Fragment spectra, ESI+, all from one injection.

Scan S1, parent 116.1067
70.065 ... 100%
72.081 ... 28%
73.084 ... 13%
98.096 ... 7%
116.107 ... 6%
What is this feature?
Ion formula C6H14NO+; adduct and structure open. (p = 1.00). Retention time: 8.8 min. Collision energy 50.
Annotated peaks: 70.065: C4H8N+ loss of C2H6O; 72.081: C4H10N+ loss of C2H4O; 98.096: C6H12N+ loss of H2O; 116.107: C6H14NO+ (precursor)

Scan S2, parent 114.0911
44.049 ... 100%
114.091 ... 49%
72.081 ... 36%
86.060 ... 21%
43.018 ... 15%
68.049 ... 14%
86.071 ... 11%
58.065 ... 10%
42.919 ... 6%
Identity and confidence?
Ion formula C6H12NO+; adduct and structure open. (p = 0.97). Retention time: 8.8 min. Collision energy 50.
Annotated peaks: 43.018: C2H3O+ loss of C4H9N; 44.049: C2H6N+ loss of C4H6O; 58.065: C3H8N+ loss of C3H4O; 68.049: C4H6N+ loss of C2H6O; 72.081: C4H10N+ loss of C2H2O; 86.060: C4H8NO+ loss of C2H4; 114.091: C6H12NO+ (precursor)

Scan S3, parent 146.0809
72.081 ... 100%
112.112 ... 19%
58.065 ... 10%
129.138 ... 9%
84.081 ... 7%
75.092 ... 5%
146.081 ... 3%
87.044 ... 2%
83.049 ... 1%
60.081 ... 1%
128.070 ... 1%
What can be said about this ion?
Likely formula C6H11NO3 ([M+H]+, ion C6H12NO3+). Likely class: Carboxylic acids and derivatives. (p = 0.97). Retention time: 8.8 min. Collision energy 50.
Annotated peaks: 58.065: C3H8N+ loss of C3H4O3; 72.081: C4H10N+ loss of C2H2O3; 84.081: C5H10N+ loss of CH2O3; 146.081: C6H12NO3+ (precursor)

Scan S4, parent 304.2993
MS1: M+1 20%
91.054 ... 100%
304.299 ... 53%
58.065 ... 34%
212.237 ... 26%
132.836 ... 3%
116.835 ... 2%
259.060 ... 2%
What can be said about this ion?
Ion formula C21H38N+; adduct and structure open. Likely class: Benzene and substituted derivatives. (p = 1.00). Retention time: 8.9 min. Collision energy 50.
Annotated peaks: 58.065: C3H8N+; 91.054: C7H7+; 212.237: C14H30N+ loss of C7H8; 304.299: C21H38N+ (precursor)

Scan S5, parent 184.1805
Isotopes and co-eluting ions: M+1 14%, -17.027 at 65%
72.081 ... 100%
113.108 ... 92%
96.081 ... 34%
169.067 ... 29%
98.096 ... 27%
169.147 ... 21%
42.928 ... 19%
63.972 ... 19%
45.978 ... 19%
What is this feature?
Ion formula C10H22N3+; adduct and structure open. (p = 0.99). Retention time: 8.9 min. Collision energy 50.
Annotated peaks: 72.081: C4H10N+ loss of C6H12N2; 96.081: C6H10N+ loss of C4H12N2; 98.096: C6H12N+ loss of C4H10N2; 113.108: C6H13N2+ loss of C4H9N

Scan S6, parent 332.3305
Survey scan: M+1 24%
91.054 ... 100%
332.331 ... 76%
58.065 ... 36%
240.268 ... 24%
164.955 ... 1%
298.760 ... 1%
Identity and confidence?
Ion formula C23H42N+; adduct and structure open. Likely class: Benzene and substituted derivatives. (p = 1.00). Retention time: 8.9 min. Collision energy 50.
Annotated peaks: 58.065: C3H8N+; 91.054: C7H7+; 240.268: C16H34N+ loss of C7H8; 332.331: C23H42N+ (precursor)

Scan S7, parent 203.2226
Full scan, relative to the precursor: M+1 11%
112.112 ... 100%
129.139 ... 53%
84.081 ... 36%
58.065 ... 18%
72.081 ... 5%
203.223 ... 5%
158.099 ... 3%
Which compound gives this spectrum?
Level 2: Spermine | C10H26N4 | [M+H]+ | C(CCN)NCCCCNCCCN. (Organonitrogen compounds). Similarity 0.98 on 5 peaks. Retention time: 8.9 min. Collision energy 50.
Annotated peaks: 58.065: C3H8N+ loss of C7H19N3; 72.081: C4H10N+ loss of C6H17N3; 84.081: C5H10N+ loss of C5H17N3; 129.139: C7H17N2+ (*CCCCNCCCN); 203.223: C10H27N4+ (precursor)

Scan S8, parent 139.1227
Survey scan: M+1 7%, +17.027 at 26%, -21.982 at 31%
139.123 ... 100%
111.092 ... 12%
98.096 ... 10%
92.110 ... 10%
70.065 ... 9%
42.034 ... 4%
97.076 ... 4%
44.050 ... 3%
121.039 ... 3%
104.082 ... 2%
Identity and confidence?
Ion formula C8H15N2+; adduct and structure open. (p = 1.00). Retention time: 8.9 min. Collision energy 50.
Annotated peaks: 42.034: C2H4N+ loss of C6H11N; 44.050: C2H6N+ loss of C6H9N; 70.065: C4H8N+ loss of C4H7N; 97.076: C5H9N2+ loss of C3H6; 98.096: C6H12N+ loss of C2H3N; 111.092: C6H11N2+ loss of C2H4; 139.123: C8H15N2+ (precursor)

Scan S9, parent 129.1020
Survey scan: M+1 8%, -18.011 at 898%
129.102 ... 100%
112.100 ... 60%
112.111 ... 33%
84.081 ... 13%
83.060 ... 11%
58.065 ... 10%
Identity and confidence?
Ion formula C6H13N2O+; adduct and structure open. (p = 1.00). Retention time: 8.9 min. Collision energy 50.
Ranked candidates for C6H12N2O [M+H]+: 1-oxido-4-aza-1-azoniabicyclo[2.2.2]octane, [O-][N+]12CCN(CC1)CC2, p=22%; 6-hydroxy-1,6-diazabicyclo[3.2.1]octane, ON1CN2CCCC1C2, p=4%; other, p=74%
Annotated peaks: 58.065: C3H8N+ loss of C3H5NO; 83.060: C4H7N2+ loss of C2H6O; 84.081: C5H10N+ loss of CH3NO; 129.102: C6H13N2O+ (precursor)

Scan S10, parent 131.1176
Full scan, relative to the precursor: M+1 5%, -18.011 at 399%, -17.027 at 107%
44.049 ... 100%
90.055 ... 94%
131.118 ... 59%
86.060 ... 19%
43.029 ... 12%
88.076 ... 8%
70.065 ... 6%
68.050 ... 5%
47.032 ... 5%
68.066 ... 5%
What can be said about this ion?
Ion formula C6H15N2O+; adduct and structure open. (p = 0.98). Retention time: 8.9 min. Collision energy 50.
Annotated peaks: 44.049: C2H6N+ loss of C4H9NO; 68.050: C4H6N+ loss of C2H9NO; 70.065: C4H8N+ loss of C2H7NO; 86.060: C4H8NO+ loss of C2H7N; 88.076: C4H10NO+ loss of C2H5N; 131.118: C6H15N2O+ (precursor)

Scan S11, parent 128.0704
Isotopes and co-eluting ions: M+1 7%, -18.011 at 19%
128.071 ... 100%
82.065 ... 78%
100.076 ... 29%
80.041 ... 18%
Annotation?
Ion formula C6H10NO2+; adduct and structure open. Likely class: Carboxylic acids and derivatives. (p = 0.99). Retention time: 8.9 min. Collision energy 50.
Annotated peaks: 82.065: C5H8N+ loss of CH2O2; 100.076: C5H10NO+ loss of CO; 128.071: C6H10NO2+ (precursor)

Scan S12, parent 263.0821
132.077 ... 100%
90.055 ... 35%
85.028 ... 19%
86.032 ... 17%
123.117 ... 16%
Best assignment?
Ion formula C8H20KN2O3S+; adduct and structure open. This ion alone may not settle the call. (p = 0.96). Retention time: 8.9 min. Collision energy 50.
Annotated peaks: 85.028: C4H5O2+ loss of C4H15KN2OS; 90.055: C3H8NO2+ loss of C5H12KNOS

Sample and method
Sample origin: Homo sapiens (uninfected)
Instrument: Thermo Orbitrap Exploris 240
Material: red blood cells
Time: 12 h
Treatment: vehicle (DMSO)
Health: uninfected
Sample: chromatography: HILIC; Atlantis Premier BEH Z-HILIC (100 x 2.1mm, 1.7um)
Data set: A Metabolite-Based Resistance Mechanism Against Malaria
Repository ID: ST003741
